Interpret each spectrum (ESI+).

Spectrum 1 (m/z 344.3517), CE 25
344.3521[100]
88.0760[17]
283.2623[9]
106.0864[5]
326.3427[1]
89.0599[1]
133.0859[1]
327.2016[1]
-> Ion formula C21H46NO2+; adduct and structure open. (p = 0.99). It comes off at 127 s.
Annotated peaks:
  326.3427 C21H44NO+ (loss of H2O)
  344.3521 precursor

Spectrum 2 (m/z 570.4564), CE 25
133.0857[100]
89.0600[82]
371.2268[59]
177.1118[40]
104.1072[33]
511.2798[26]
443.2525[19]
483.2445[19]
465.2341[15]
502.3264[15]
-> Ion formula C29H64NO9+; adduct and structure open. (p = 0.96). It comes off at 129 s.
Annotated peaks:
  89.0600 C4H9O2+
  133.0857 C6H13O3+
  177.1118 C8H17O4+
  371.2268 C16H35O9+

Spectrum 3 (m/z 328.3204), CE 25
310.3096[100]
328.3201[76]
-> Ion formula C20H42NO2+; adduct and structure open. (p = 1.00). It comes off at 129 s.
Annotated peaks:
  310.3096 C20H40NO+ (loss of H2O)
  328.3201 precursor
Chance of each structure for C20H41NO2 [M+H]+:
  6% N,N-Dimethylsphingosine, CCCCCCCCCCCCCC=CC(O)C(CO)N(C)C
  4% NAE 18:0, CCCCCCCCCCCCCCCCCC(=O)NCCO
  3% 6-(tetradecylamino)hexanoic acid, CCCCCCCCCCCCCCNCCCCCC(=O)O
  87% not listed

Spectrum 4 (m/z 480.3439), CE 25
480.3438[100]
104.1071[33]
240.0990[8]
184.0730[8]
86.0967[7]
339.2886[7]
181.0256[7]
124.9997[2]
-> Ion C24H51NO6P+, likely [M+H]+ of C24H50NO6P; structure open. Likely class: Glycerophospholipids. (p = 0.96). It comes off at 130 s.
Annotated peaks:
  86.0967 C5H12N+
  104.1071 C5H14NO+
  124.9997 C2H6O4P+
  181.0256 C5H10O5P+
  184.0730 C5H15NO4P+
  240.0990 C8H19NO5P+
  339.2886 C21H39O3+
  480.3438 precursor

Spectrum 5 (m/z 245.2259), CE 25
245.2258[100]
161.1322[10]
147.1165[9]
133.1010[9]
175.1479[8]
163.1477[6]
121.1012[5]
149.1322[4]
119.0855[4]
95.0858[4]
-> Ion formula C18H29+; adduct and structure open. Possibly formed in the source. (p = 1.00). It comes off at 134 s.
Annotated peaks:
  95.0858 C7H11+
  119.0855 C9H11+
  121.1012 C9H13+
  133.1010 C10H13+
  147.1165 C11H15+ (loss of C7H14)
  149.1322 C11H17+ (loss of C7H12)
  161.1322 C12H17+ (loss of C6H12)
  163.1477 C12H19+ (loss of C6H10)
  175.1479 C13H19+ (loss of C5H10)
  245.2258 precursor

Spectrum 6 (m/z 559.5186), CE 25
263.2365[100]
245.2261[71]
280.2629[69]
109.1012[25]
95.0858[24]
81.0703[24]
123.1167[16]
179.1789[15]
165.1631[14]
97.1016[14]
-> Ion formula C36H67N2O2+; adduct and structure open. (p = 0.97). It comes off at 134 s.
Annotated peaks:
  81.0703 C6H9+
  95.0858 C7H11+
  97.1016 C7H13+
  109.1012 C8H13+
  123.1167 C9H15+
  165.1631 C12H21+
  179.1789 C13H23+
  245.2261 C18H29+
  263.2365 C18H31O+
  280.2629 C18H34NO+

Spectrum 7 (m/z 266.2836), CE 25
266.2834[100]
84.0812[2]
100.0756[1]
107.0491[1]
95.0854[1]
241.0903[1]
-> Ion formula C18H36N+; adduct and structure open. Possibly formed in the source. (p = 0.98). It comes off at 135 s.
Annotated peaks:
  84.0812 C5H10N+
  95.0854 C7H11+
  266.2834 precursor

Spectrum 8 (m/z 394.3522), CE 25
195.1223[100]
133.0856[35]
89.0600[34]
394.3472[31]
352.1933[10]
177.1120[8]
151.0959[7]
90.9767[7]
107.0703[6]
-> Ion C21H48NO5+, likely [M+NH4]+ of C21H44O5; structure open. Likely class: Organooxygen compounds. (p = 0.96). It comes off at 139 s.
Annotated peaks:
  107.0703 C4H11O3+
  151.0959 C6H15O4+
  195.1223 C8H19O5+
Chance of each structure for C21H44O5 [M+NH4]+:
  13% 2-[2-[2-(2-tridecoxyethoxy)ethoxy]ethoxy]ethanol, CCCCCCCCCCCCCOCCOCCOCCOCCO
  6% 2-[2-[2-(2-tridecan-7-yloxyethoxy)ethoxy]ethoxy]ethanol, CCCCCCC(CCCCCC)OCCOCCOCCOCCO
  4% CCCCCCCCCCCC(C)OCCOCCOCCOCCO (in silico)
  77% not listed

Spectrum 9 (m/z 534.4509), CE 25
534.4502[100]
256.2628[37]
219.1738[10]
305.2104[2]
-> Tentative composition C33H60NO4+. (p = 0.52). It comes off at 144 s.
Annotated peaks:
  219.1738 C15H23O+
  256.2628 C16H34NO+
  305.2104 C19H29O3+
  534.4502 precursor

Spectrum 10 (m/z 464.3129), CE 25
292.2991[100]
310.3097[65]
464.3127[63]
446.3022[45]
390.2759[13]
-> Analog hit: LPE O-16:1 | [M+H]+ | delta +26.0157 | +C2H2. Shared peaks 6, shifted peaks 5. Likely C23H46NO6P, observed as [M+H]+. Likely change: C2H2 more (two carbons and a double bond). It comes off at 145 s.
Annotated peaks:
  292.2991 C20H38N+
  310.3097 C20H40NO+
  390.2759 C20H41NO4P+ (loss of C3H6O2)
  446.3022 C23H45NO5P+ (loss of H2O)
  464.3127 precursor

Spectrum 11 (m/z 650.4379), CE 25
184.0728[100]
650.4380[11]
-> Ion formula C33H65NO9P+; adduct and structure open. Likely class: Glycerophospholipids. (p = 1.00). It comes off at 145 s.
Annotated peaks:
  184.0728 C5H15NO4P+
  650.4380 precursor

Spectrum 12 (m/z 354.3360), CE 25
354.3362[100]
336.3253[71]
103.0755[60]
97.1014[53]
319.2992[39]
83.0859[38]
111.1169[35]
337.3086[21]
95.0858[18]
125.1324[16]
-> Ion formula C22H44NO2+; adduct and structure open. (p = 0.99). It comes off at 146 s.
Annotated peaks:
  83.0859 C6H11+
  95.0858 C7H11+
  97.1014 C7H13+
  103.0755 C5H11O2+
  111.1169 C8H15+
  125.1324 C9H17+
  319.2992 C22H39O+ (loss of H2O + NH3)
  336.3253 C22H42NO+ (loss of H2O)
  354.3362 precursor

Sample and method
Species: Homo sapiens
Instrument: ABI Sciex 6600 TripleTOF
Material: Cultured cells
Strain: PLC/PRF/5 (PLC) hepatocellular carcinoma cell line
Genotype: circLARP2 knockout
Sample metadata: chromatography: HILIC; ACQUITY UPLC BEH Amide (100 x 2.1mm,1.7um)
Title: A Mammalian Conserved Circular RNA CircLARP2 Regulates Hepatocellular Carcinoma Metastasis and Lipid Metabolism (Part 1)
